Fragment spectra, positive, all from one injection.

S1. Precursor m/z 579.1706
{"masses": [131.8872, 141.8288, 195.1628, 219.8032, 309.0770, 327.0860, 351.0860, 357.0988, 381.0966, 393.0950, 411.1072, 415.1016, 429.1175, 433.1121, 447.1280, 459.1311, 569.1069, 579.1710], "heights": [0.05, 0.06, 0.06, 0.07, 0.07, 0.53, 0.10, 0.07, 0.09, 0.06, 0.28, 0.07, 0.47, 0.10, 1.00, 0.10, 0.06, 0.50], "assignment": ["", "", "", "", "C18H13O5+", "C18H15O6+", "C20H15O6+", "C19H17O7+", "C21H17O7+", "", "C22H19O8+", "C21H19O9+", "C22H21O9+", "C21H21O10+", "C22H23O10+", "C23H23O10+", "", "C27H31O14+ precursor"]}
-> C27H31O14+; most likely C27H30O14 as [M+H]+. No structure assigned. Estimated probability 0.98. Observed at 326 s.

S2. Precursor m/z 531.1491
{"masses": [103.0391, 127.0391, 285.0753, 297.0763, 309.0754, 327.0859, 351.0863, 369.0966, 375.0863, 381.0948, 393.0963, 411.1070, 429.1181, 435.1086, 453.1173, 471.1282, 513.1385, 531.1495], "heights": [0.06, 0.03, 0.06, 0.12, 0.59, 0.39, 0.26, 1.00, 0.13, 0.03, 0.22, 0.15, 0.03, 0.03, 0.16, 0.19, 0.12, 0.96], "assignment": ["C4H7O3+", "", "C16H13O5+", "C17H13O5+", "C18H13O5+", "C18H15O6+", "C20H15O6+", "C20H17O7+", "", "", "C22H17O7+", "C22H19O8+", "", "", "C24H21O9+ (loss of C2H6O3)", "C24H23O10+ (loss of C2H4O2)", "C26H25O11+ (loss of H2O)", "C26H27O12+ precursor"]}
-> C26H27O12+; most likely C26H26O12 as [M+H]+. No structure assigned. Likely class: Flavonoids. Estimated probability 1.00. Observed at 323 s.

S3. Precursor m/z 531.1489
{"masses": [103.0393, 127.0389, 285.0754, 297.0759, 309.0756, 327.0861, 337.0699, 351.0861, 369.0966, 375.0863, 393.0963, 411.1068, 429.1186, 435.1072, 453.1180, 471.1286, 513.1378, 531.1498], "heights": [0.07, 0.03, 0.05, 0.11, 0.61, 0.40, 0.03, 0.27, 1.00, 0.11, 0.21, 0.10, 0.03, 0.02, 0.17, 0.18, 0.11, 0.86], "assignment": ["C4H7O3+", "", "C16H13O5+", "C17H13O5+", "C18H13O5+", "C18H15O6+", "", "C20H15O6+", "C20H17O7+", "", "C22H17O7+", "C22H19O8+", "", "", "C24H21O9+ (loss of C2H6O3)", "C24H23O10+ (loss of C2H4O2)", "C26H25O11+ (loss of H2O)", "C26H27O12+ precursor"]}
-> C26H27O12+; most likely C26H26O12 as [M+H]+. No structure assigned. Likely class: Flavonoids. Estimated probability 1.00. Observed at 322 s.

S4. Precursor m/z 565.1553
{"masses": [95.1177, 271.0590, 271.7133, 283.0603, 295.0595, 313.0704, 337.0697, 343.0813, 351.0852, 351.9235, 367.0812, 379.0815, 397.0915, 415.1021, 433.1126, 445.1145, 530.3575, 565.1551], "heights": [0.02, 0.03, 0.02, 0.08, 0.05, 0.60, 0.11, 0.03, 0.03, 0.03, 0.15, 0.08, 0.29, 0.55, 1.00, 0.04, 0.02, 0.46], "assignment": ["", "", "", "C16H11O5+", "C17H11O5+", "C17H13O6+", "C19H13O6+", "", "", "", "C20H15O7+", "", "C21H17O8+", "C21H19O9+", "C21H21O10+", "C22H21O10+", "", "C26H29O14+ precursor"]}
-> C26H29O14+; most likely C26H28O14 as [M+H]+. No structure assigned. Estimated probability 1.00. Observed at 322 s.
Structure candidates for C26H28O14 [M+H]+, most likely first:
- O=c1cc(-c2ccc(O)cc2)oc2c(C3OC(CO)C(O)C(O)C3OC3OCC(O)C(O)C3O)c(O)cc(O)c12 0.34
- Isovitexin 2''-O-arabinoside, O=c1cc(-c2ccc(O)cc2)oc2cc(O)c(C3OC(CO)C(O)C(O)C3OC3OCC(O)C(O)C3O)c(O)c12 0.13
- none of these 0.53

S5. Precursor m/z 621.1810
{"masses": [75.0011, 96.0763, 297.0759, 309.0742, 327.0857, 351.0857, 365.1018, 369.0962, 375.0863, 391.0619, 393.0948, 411.1094, 429.1210, 453.1177, 471.1273, 489.1388, 621.1797], "heights": [0.02, 0.02, 0.06, 0.12, 0.37, 0.06, 0.05, 0.22, 0.04, 0.03, 0.04, 0.04, 0.04, 0.15, 0.22, 1.00, 0.21], "assignment": ["", "", "C17H13O5+", "", "C18H15O6+", "C20H15O6+", "C21H17O6+", "C20H17O7+", "", "", "", "C22H19O8+", "", "C24H21O9+", "C24H23O10+", "C24H25O11+", "C29H33O15+ precursor"]}
-> C29H33O15+; most likely C29H32O15 as [M+H]+. No structure assigned. Likely class: Flavonoids. Estimated probability 0.97. Observed at 324 s.

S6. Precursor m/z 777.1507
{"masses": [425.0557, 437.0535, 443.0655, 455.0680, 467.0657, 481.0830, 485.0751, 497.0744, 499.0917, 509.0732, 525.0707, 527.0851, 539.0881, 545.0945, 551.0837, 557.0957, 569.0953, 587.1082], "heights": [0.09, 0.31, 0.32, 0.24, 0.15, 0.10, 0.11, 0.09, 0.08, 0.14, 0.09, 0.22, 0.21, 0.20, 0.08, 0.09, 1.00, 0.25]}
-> Not annotated. Observed at 321 s.

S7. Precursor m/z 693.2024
{"masses": [85.0288, 285.0755, 297.0751, 309.0753, 325.0702, 327.0857, 351.0858, 369.0966, 375.0860, 381.0973, 393.0963, 411.1070, 429.1169, 453.1180, 471.1285, 489.1389, 513.1387, 531.1495], "heights": [0.01, 0.03, 0.05, 0.10, 0.01, 0.08, 0.06, 0.24, 0.03, 0.03, 0.12, 0.12, 0.04, 0.07, 0.14, 0.02, 0.06, 1.00], "assignment": ["", "", "C17H13O5+", "C18H13O5+", "", "C18H15O6+", "C20H15O6+", "C20H17O7+", "", "", "C22H17O7+", "C22H19O8+", "", "C24H21O9+", "C24H23O10+", "", "C26H25O11+", "C26H27O12+"]}
-> C32H37O17+; most likely C32H36O17 as [M+H]+. No structure assigned. Likely class: Flavonoids. Estimated probability 0.99. Observed at 327 s.

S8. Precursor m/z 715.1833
{"masses": [185.0421, 309.0753, 331.0561, 391.0783, 471.1303, 475.1003, 493.1090, 535.1204, 553.1315, 679.1657, 697.1746, 715.1837], "heights": [0.10, 0.03, 0.02, 0.08, 0.02, 0.02, 0.05, 0.04, 1.00, 0.01, 0.03, 0.32], "assignment": ["C6H10NaO5+", "", "", "C20H16NaO7+", "", "", "C24H22NaO10+", "", "C26H26NaO12+", "", "", "C32H36NaO17+ precursor"]}
-> C32H36NaO17+; most likely C32H36O17 as [M+Na]+. No structure assigned. Likely class: Flavonoids. Estimated probability 0.99. Observed at 323 s.

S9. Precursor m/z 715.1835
{"masses": [93.8619, 93.9515, 185.0418, 306.7754, 309.0758, 331.0558, 391.0782, 393.0948, 433.0876, 471.1288, 475.1018, 493.1090, 535.1196, 553.1314, 655.1627, 715.1831], "heights": [0.01, 0.01, 0.08, 0.01, 0.02, 0.02, 0.05, 0.02, 0.03, 0.04, 0.03, 0.11, 0.05, 1.00, 0.02, 0.46], "assignment": ["", "", "C6H10NaO5+", "", "", "", "C20H16NaO7+", "", "", "", "", "C24H22NaO10+", "C26H24NaO11+", "C26H26NaO12+", "", "C32H36NaO17+ precursor"]}
-> C32H36NaO17+; most likely C32H36O17 as [M+Na]+. No structure assigned. Likely class: Flavonoids. Estimated probability 0.99. Observed at 325 s.

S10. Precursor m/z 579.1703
{"masses": [74.8762, 92.8909, 114.8457, 297.0752, 327.0863, 351.0864, 381.0963, 393.0950, 411.1089, 429.1187, 433.1127, 447.1289, 459.1268, 579.1709], "heights": [0.04, 0.04, 0.04, 0.11, 0.54, 0.09, 0.15, 0.05, 0.28, 0.44, 0.12, 1.00, 0.09, 0.60], "assignment": ["", "", "", "C17H13O5+", "C18H15O6+", "C20H15O6+", "C21H17O7+", "", "C22H19O8+", "C22H21O9+", "C21H21O10+", "C22H23O10+", "C23H23O10+", "C27H31O14+ precursor"]}
-> C27H31O14+; most likely C27H30O14 as [M+H]+. No structure assigned. Estimated probability 1.00. Observed at 324 s.

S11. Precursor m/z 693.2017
{"masses": [103.0392, 127.0389, 285.0754, 297.0759, 309.0754, 327.0855, 351.0858, 369.0965, 375.0866, 381.0958, 393.0961, 411.1072, 429.1169, 453.1183, 471.1281, 489.1390, 513.1380, 531.1494], "heights": [0.01, 0.01, 0.02, 0.04, 0.16, 0.09, 0.07, 0.37, 0.04, 0.02, 0.08, 0.10, 0.03, 0.05, 0.11, 0.01, 0.06, 1.00], "assignment": ["", "", "", "C17H13O5+", "C18H13O5+", "C18H15O6+", "C20H15O6+", "C20H17O7+", "", "", "C22H17O7+", "C22H19O8+", "", "C24H21O9+", "C24H23O10+", "", "C26H25O11+", "C26H27O12+"]}
-> C32H37O17+; most likely C32H36O17 as [M+H]+. No structure assigned. Likely class: Flavonoids. Estimated probability 0.99. Observed at 325 s.

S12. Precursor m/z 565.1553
{"masses": [82.9431, 116.1197, 120.9628, 230.0974, 271.0587, 283.0594, 295.0591, 298.3172, 313.0701, 337.0703, 343.0801, 367.0812, 379.0805, 397.0922, 415.1019, 433.1128, 565.1558], "heights": [0.02, 0.02, 0.02, 0.02, 0.04, 0.04, 0.04, 0.02, 0.52, 0.08, 0.03, 0.08, 0.04, 0.27, 0.50, 1.00, 0.47], "assignment": ["", "", "", "", "", "C16H11O5+", "", "", "C17H13O6+", "C19H13O6+", "", "C20H15O7+", "", "C21H17O8+", "C21H19O9+", "C21H21O10+", "C26H29O14+ precursor"]}
-> C26H29O14+; most likely C26H28O14 as [M+H]+. No structure assigned. Estimated probability 1.00. Observed at 326 s.
Structure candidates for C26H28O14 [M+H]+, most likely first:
- O=c1cc(-c2ccc(O)cc2)oc2c(C3OC(CO)C(O)C(O)C3OC3OCC(O)C(O)C3O)c(O)cc(O)c12 0.34
- Isovitexin 2''-O-arabinoside, O=c1cc(-c2ccc(O)cc2)oc2cc(O)c(C3OC(CO)C(O)C(O)C3OC3OCC(O)C(O)C3O)c(O)c12 0.13
- none of these 0.53

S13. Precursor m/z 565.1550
{"masses": [82.9287, 171.1258, 179.1249, 183.0124, 271.0601, 283.0592, 295.0598, 313.0702, 337.0709, 343.0814, 351.0865, 367.0800, 379.0827, 397.0918, 415.1020, 433.1128, 445.1129, 565.1544], "heights": [0.02, 0.02, 0.02, 0.02, 0.03, 0.05, 0.03, 0.49, 0.10, 0.03, 0.03, 0.10, 0.05, 0.23, 0.44, 1.00, 0.05, 0.45], "assignment": ["", "", "", "", "", "C16H11O5+", "", "C17H13O6+", "C19H13O6+", "", "", "C20H15O7+", "", "C21H17O8+", "C21H19O9+", "C21H21O10+", "C22H21O10+", "C26H29O14+ precursor"]}
-> C26H29O14+; most likely C26H28O14 as [M+H]+. No structure assigned. Estimated probability 1.00. Observed at 325 s.
Structure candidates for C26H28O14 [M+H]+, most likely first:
- O=c1cc(-c2ccc(O)cc2)oc2c(C3OC(CO)C(O)C(O)C3OC3OCC(O)C(O)C3O)c(O)cc(O)c12 0.34
- Isovitexin 2''-O-arabinoside, O=c1cc(-c2ccc(O)cc2)oc2cc(O)c(C3OC(CO)C(O)C(O)C3OC3OCC(O)C(O)C3O)c(O)c12 0.13
- none of these 0.53

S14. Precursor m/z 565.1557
{"masses": [100.1250, 271.0588, 281.2971, 283.0599, 295.0595, 313.0704, 337.0709, 343.0830, 367.0803, 379.0817, 397.0909, 415.1020, 433.1128, 445.1104, 565.1547], "heights": [0.02, 0.04, 0.02, 0.07, 0.04, 0.54, 0.05, 0.03, 0.11, 0.07, 0.27, 0.46, 1.00, 0.02, 0.46], "assignment": ["", "", "", "C16H11O5+", "", "C17H13O6+", "C19H13O6+", "", "C20H15O7+", "", "C21H17O8+", "C21H19O9+", "C21H21O10+", "", "C26H29O14+ precursor"]}
-> C26H29O14+; most likely C26H28O14 as [M+H]+. No structure assigned. Estimated probability 1.00. Observed at 323 s.
Structure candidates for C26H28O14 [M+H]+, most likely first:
- O=c1cc(-c2ccc(O)cc2)oc2c(C3OC(CO)C(O)C(O)C3OC3OCC(O)C(O)C3O)c(O)cc(O)c12 0.34
- Isovitexin 2''-O-arabinoside, O=c1cc(-c2ccc(O)cc2)oc2cc(O)c(C3OC(CO)C(O)C(O)C3OC3OCC(O)C(O)C3O)c(O)c12 0.13
- none of these 0.53

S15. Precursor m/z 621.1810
{"masses": [73.0289, 73.9765, 82.9297, 309.0747, 327.0867, 351.0847, 369.0966, 411.1081, 471.1296, 489.1388, 522.4656, 621.1807], "heights": [0.04, 0.04, 0.04, 0.05, 0.12, 0.07, 0.28, 0.06, 0.07, 1.00, 0.05, 0.13], "assignment": ["C3H5O2+", "", "", "C18H13O5+", "C18H15O6+", "", "C20H17O7+", "C22H19O8+", "C24H23O10+", "C24H25O11+", "", "C29H33O15+ precursor"]}
-> C29H33O15+; most likely C29H32O15 as [M+H]+. No structure assigned. Likely class: Flavonoids. Estimated probability 0.99. Observed at 325 s.

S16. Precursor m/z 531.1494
{"masses": [285.0752, 297.0757, 309.0756, 325.0716, 327.0862, 351.0862, 363.0869, 365.1026, 369.0966, 375.0870, 381.0970, 393.0968, 411.1074, 429.1179, 453.1181, 471.1292, 513.1392, 531.1497], "heights": [0.06, 0.15, 0.27, 0.04, 0.22, 0.18, 0.02, 0.04, 0.55, 0.08, 0.08, 0.25, 0.32, 0.08, 0.09, 0.28, 0.13, 1.00], "assignment": ["C16H13O5+", "C17H13O5+", "C18H13O5+", "C18H13O6+", "C18H15O6+", "C20H15O6+", "C21H15O6+", "C21H17O6+", "C20H17O7+", "", "C21H17O7+", "C22H17O7+", "C22H19O8+", "C22H21O9+", "C24H21O9+ (loss of C2H6O3)", "C24H23O10+ (loss of C2H4O2)", "C26H25O11+ (loss of H2O)", "C26H27O12+ precursor"]}
-> C26H27O12+; most likely C26H26O12 as [M+H]+. No structure assigned. Likely class: Flavonoids. Estimated probability 0.99. Observed at 326 s.

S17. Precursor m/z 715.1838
{"masses": [185.0429, 331.0561, 391.0779, 433.0883, 471.1267, 493.1085, 535.1210, 553.1310, 559.8652, 715.1837], "heights": [0.08, 0.02, 0.03, 0.03, 0.03, 0.12, 0.04, 1.00, 0.02, 0.40], "assignment": ["C6H10NaO5+", "", "", "", "", "C24H22NaO10+", "C26H24NaO11+", "C26H26NaO12+", "", "C32H36NaO17+ precursor"]}
-> C32H36NaO17+; most likely C32H36O17 as [M+Na]+. No structure assigned. Likely class: Flavonoids. Estimated probability 0.99. Observed at 326 s.

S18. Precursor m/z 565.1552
{"masses": [70.0750, 73.0289, 82.9193, 248.3022, 271.0587, 283.0599, 295.0587, 313.0359, 313.0702, 337.0707, 343.0815, 367.0809, 379.0806, 397.0913, 415.1016, 433.1124, 445.1154, 565.1548], "heights": [0.02, 0.02, 0.03, 0.02, 0.03, 0.07, 0.04, 0.04, 0.48, 0.10, 0.03, 0.12, 0.05, 0.23, 0.50, 1.00, 0.03, 0.48], "assignment": ["", "", "", "", "", "C16H11O5+", "", "", "C17H13O6+", "C19H13O6+", "", "C20H15O7+", "", "C21H17O8+", "C21H19O9+", "C21H21O10+", "", "C26H29O14+ precursor"]}
-> C26H29O14+; most likely C26H28O14 as [M+H]+. No structure assigned. Estimated probability 1.00. Observed at 326 s.
Structure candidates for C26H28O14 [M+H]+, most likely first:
- O=c1cc(-c2ccc(O)cc2)oc2c(C3OC(CO)C(O)C(O)C3OC3OCC(O)C(O)C3O)c(O)cc(O)c12 0.34
- Isovitexin 2''-O-arabinoside, O=c1cc(-c2ccc(O)cc2)oc2cc(O)c(C3OC(CO)C(O)C(O)C3OC3OCC(O)C(O)C3O)c(O)c12 0.13
- none of these 0.53

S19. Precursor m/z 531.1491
{"masses": [103.0392, 127.0389, 285.0753, 297.0757, 309.0755, 327.0858, 351.0858, 365.1004, 369.0965, 375.0864, 381.0948, 393.0966, 411.1070, 429.1175, 453.1164, 471.1283, 513.1388, 531.1495], "heights": [0.03, 0.03, 0.07, 0.12, 0.42, 0.30, 0.20, 0.03, 0.81, 0.10, 0.07, 0.24, 0.29, 0.07, 0.12, 0.26, 0.11, 1.00], "assignment": ["", "", "C16H13O5+", "C17H13O5+", "C18H13O5+", "C18H15O6+", "C20H15O6+", "", "C20H17O7+", "", "", "C22H17O7+", "C22H19O8+", "C22H21O9+", "C24H21O9+ (loss of C2H6O3)", "C24H23O10+ (loss of C2H4O2)", "C26H25O11+ (loss of H2O)", "C26H27O12+ precursor"]}
-> C26H27O12+; most likely C26H26O12 as [M+H]+. No structure assigned. Likely class: Flavonoids. Estimated probability 1.00. Observed at 324 s.

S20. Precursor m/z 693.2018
{"masses": [85.0289, 103.0394, 127.0392, 285.0759, 297.0753, 309.0754, 327.0860, 351.0860, 369.0966, 375.0873, 393.0965, 411.1072, 435.1069, 453.1184, 471.1289, 489.1375, 513.1385, 531.1495], "heights": [0.01, 0.04, 0.02, 0.04, 0.04, 0.31, 0.14, 0.13, 0.65, 0.06, 0.09, 0.06, 0.02, 0.09, 0.09, 0.01, 0.08, 1.00], "assignment": ["", "", "", "", "C17H13O5+", "C18H13O5+", "C18H15O6+", "C20H15O6+", "C20H17O7+", "C22H15O6+", "C22H17O7+", "C22H19O8+", "", "C24H21O9+", "C24H23O10+", "", "C26H25O11+", "C26H27O12+"]}
-> C32H37O17+; most likely C32H36O17 as [M+H]+. No structure assigned. Likely class: Flavonoids. Estimated probability 0.99. Observed at 322 s.

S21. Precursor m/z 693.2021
{"masses": [85.0288, 285.0761, 297.0759, 309.0753, 327.0860, 351.0861, 365.1001, 369.0966, 375.0863, 381.0970, 393.0960, 411.1071, 429.1183, 453.1178, 471.1286, 489.1399, 513.1385, 531.1497], "heights": [0.01, 0.03, 0.04, 0.12, 0.07, 0.07, 0.01, 0.29, 0.03, 0.02, 0.10, 0.13, 0.04, 0.04, 0.14, 0.02, 0.07, 1.00], "assignment": ["", "", "", "C18H13O5+", "C18H15O6+", "C20H15O6+", "", "C20H17O7+", "", "", "C22H17O7+", "C22H19O8+", "", "C24H21O9+", "C24H23O10+", "", "C26H25O11+", "C26H27O12+"]}
-> C32H37O17+; most likely C32H36O17 as [M+H]+. No structure assigned. Likely class: Flavonoids. Estimated probability 0.99. Observed at 326 s.

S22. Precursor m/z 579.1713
{"masses": [82.9147, 84.8937, 180.1483, 285.0765, 297.0773, 309.0768, 313.0715, 327.0866, 351.0854, 381.0969, 393.0976, 411.1062, 429.1185, 433.1131, 447.1284, 579.1728], "heights": [0.04, 0.05, 0.05, 0.05, 0.06, 0.06, 0.05, 0.50, 0.06, 0.12, 0.09, 0.27, 0.52, 0.09, 1.00, 0.49], "assignment": ["", "", "", "C16H13O5+", "C17H13O5+", "C18H13O5+", "C17H13O6+", "C18H15O6+", "C20H15O6+", "C21H17O7+", "", "C22H19O8+", "C22H21O9+", "C21H21O10+", "C22H23O10+", "C27H31O14+ precursor"]}
-> C27H31O14+; most likely C27H30O14 as [M+H]+. No structure assigned. Estimated probability 1.00. Observed at 322 s.

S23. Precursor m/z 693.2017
{"masses": [85.0288, 103.0393, 127.0389, 285.0754, 297.0757, 309.0754, 327.0857, 347.0910, 351.0859, 369.0965, 375.0862, 393.0967, 411.1077, 435.1064, 453.1178, 471.1286, 513.1394, 531.1497], "heights": [0.01, 0.03, 0.02, 0.03, 0.04, 0.30, 0.14, 0.01, 0.14, 0.65, 0.06, 0.08, 0.05, 0.02, 0.08, 0.08, 0.07, 1.00], "assignment": ["", "", "", "", "C17H13O5+", "C18H13O5+", "C18H15O6+", "", "C20H15O6+", "C20H17O7+", "C22H15O6+", "C22H17O7+", "C22H19O8+", "", "C24H21O9+", "C24H23O10+", "C26H25O11+", "C26H27O12+"]}
-> C32H37O17+; most likely C32H36O17 as [M+H]+. No structure assigned. Likely class: Flavonoids. Estimated probability 0.99. Observed at 321 s.

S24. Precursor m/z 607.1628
{"masses": [59.9887, 73.0289, 126.1302, 142.1649, 301.0705, 313.0714, 337.0756, 355.0822, 457.1129, 475.1234, 515.0887, 526.2919, 552.5331, 607.1660], "heights": [0.02, 0.03, 0.03, 0.03, 0.19, 0.06, 0.03, 0.27, 0.08, 1.00, 0.03, 0.03, 0.03, 0.11], "assignment": ["", "", "", "", "C16H13O6+", "C17H13O6+", "", "C19H15O7+", "C23H21O10+", "C23H23O11+", "", "", "", "C28H31O15+ precursor"]}
-> C28H31O15+; most likely C28H30O15 as [M+H]+. No structure assigned. Estimated probability 0.97. Observed at 323 s.

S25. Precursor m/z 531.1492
{"masses": [285.0754, 297.0750, 309.0755, 325.0705, 327.0861, 351.0861, 363.0859, 365.1017, 369.0966, 375.0861, 381.0971, 393.0965, 411.1074, 429.1182, 453.1174, 471.1287, 513.1384, 531.1496], "heights": [0.07, 0.13, 0.31, 0.04, 0.23, 0.19, 0.03, 0.04, 0.63, 0.09, 0.08, 0.26, 0.29, 0.08, 0.10, 0.26, 0.13, 1.00], "assignment": ["C16H13O5+", "C17H13O5+", "C18H13O5+", "C18H13O6+", "C18H15O6+", "C20H15O6+", "C21H15O6+", "C21H17O6+", "C20H17O7+", "", "C21H17O7+", "C22H17O7+", "C22H19O8+", "C22H21O9+", "C24H21O9+ (loss of C2H6O3)", "C24H23O10+ (loss of C2H4O2)", "C26H25O11+ (loss of H2O)", "C26H27O12+ precursor"]}
-> C26H27O12+; most likely C26H26O12 as [M+H]+. No structure assigned. Likely class: Flavonoids. Estimated probability 0.99. Observed at 325 s.

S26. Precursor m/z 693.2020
{"masses": [103.0391, 127.0390, 285.0746, 297.0750, 309.0756, 327.0861, 351.0857, 369.0964, 375.0864, 381.0960, 393.0966, 411.1070, 429.1180, 453.1170, 471.1283, 489.1372, 513.1379, 531.1496], "heights": [0.02, 0.02, 0.03, 0.04, 0.21, 0.12, 0.12, 0.49, 0.04, 0.01, 0.08, 0.07, 0.02, 0.07, 0.10, 0.01, 0.05, 1.00], "assignment": ["", "", "", "", "C18H13O5+", "C18H15O6+", "C20H15O6+", "C20H17O7+", "C22H15O6+", "", "C22H17O7+", "C22H19O8+", "", "C24H21O9+", "C24H23O10+", "", "C26H25O11+", "C26H27O12+"]}
-> C32H37O17+; most likely C32H36O17 as [M+H]+. No structure assigned. Likely class: Flavonoids. Estimated probability 0.99. Observed at 324 s.

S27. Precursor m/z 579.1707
{"masses": [73.0289, 205.9913, 297.0755, 327.0857, 351.0869, 381.0959, 393.0966, 411.1076, 429.1184, 433.1148, 447.1279, 579.1681], "heights": [0.06, 0.05, 0.11, 0.56, 0.08, 0.12, 0.09, 0.33, 0.50, 0.16, 1.00, 0.59], "assignment": ["C3H5O2+", "", "C17H13O5+", "C18H15O6+", "C20H15O6+", "C21H17O7+", "", "C22H19O8+", "C22H21O9+", "C21H21O10+", "C22H23O10+", "C27H31O14+ precursor"]}
-> C27H31O14+; most likely C27H30O14 as [M+H]+. No structure assigned. Estimated probability 1.00. Observed at 325 s.

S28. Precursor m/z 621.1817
{"masses": [73.0292, 104.0595, 229.8599, 297.0753, 309.0764, 327.0859, 351.0863, 357.0956, 369.0974, 375.0818, 393.0954, 411.1095, 429.1170, 453.1166, 471.1281, 480.1987, 489.1392, 621.1812], "heights": [0.03, 0.02, 0.02, 0.05, 0.14, 0.39, 0.09, 0.03, 0.23, 0.03, 0.06, 0.04, 0.04, 0.12, 0.15, 0.03, 1.00, 0.22], "assignment": ["", "", "", "C17H13O5+", "C18H13O5+", "C18H15O6+", "C20H15O6+", "", "C20H17O7+", "", "C22H17O7+", "", "C22H21O9+", "C24H21O9+", "C24H23O10+", "", "C24H25O11+", "C29H33O15+ precursor"]}
-> C29H33O15+; most likely C29H32O15 as [M+H]+. No structure assigned. Likely class: Flavonoids. Estimated probability 0.97. Observed at 323 s.

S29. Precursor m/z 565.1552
{"masses": [271.0587, 283.0599, 308.9412, 313.0703, 325.2939, 337.0698, 351.0865, 367.0811, 379.0805, 397.0903, 406.1685, 414.3540, 415.1018, 423.3513, 433.1127, 445.1118, 516.6868, 565.1551], "heights": [0.05, 0.06, 0.02, 0.45, 0.02, 0.07, 0.03, 0.12, 0.04, 0.22, 0.02, 0.02, 0.47, 0.02, 1.00, 0.04, 0.02, 0.40], "assignment": ["", "C16H11O5+", "", "C17H13O6+", "", "C19H13O6+", "", "C20H15O7+", "", "C21H17O8+", "", "", "C21H19O9+", "", "C21H21O10+", "C22H21O10+", "", "C26H29O14+ precursor"]}
-> C26H29O14+; most likely C26H28O14 as [M+H]+. No structure assigned. Estimated probability 1.00. Observed at 321 s.
Structure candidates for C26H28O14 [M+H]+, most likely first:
- O=c1cc(-c2ccc(O)cc2)oc2c(C3OC(CO)C(O)C(O)C3OC3OCC(O)C(O)C3O)c(O)cc(O)c12 0.34
- Isovitexin 2''-O-arabinoside, O=c1cc(-c2ccc(O)cc2)oc2cc(O)c(C3OC(CO)C(O)C(O)C3OC3OCC(O)C(O)C3O)c(O)c12 0.13
- none of these 0.53

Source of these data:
Source: Beta vulgaris
Mass spectrometer: Orbitrap Fusion
Material: leaf
Setting: botanical garden, adult live plants
Study: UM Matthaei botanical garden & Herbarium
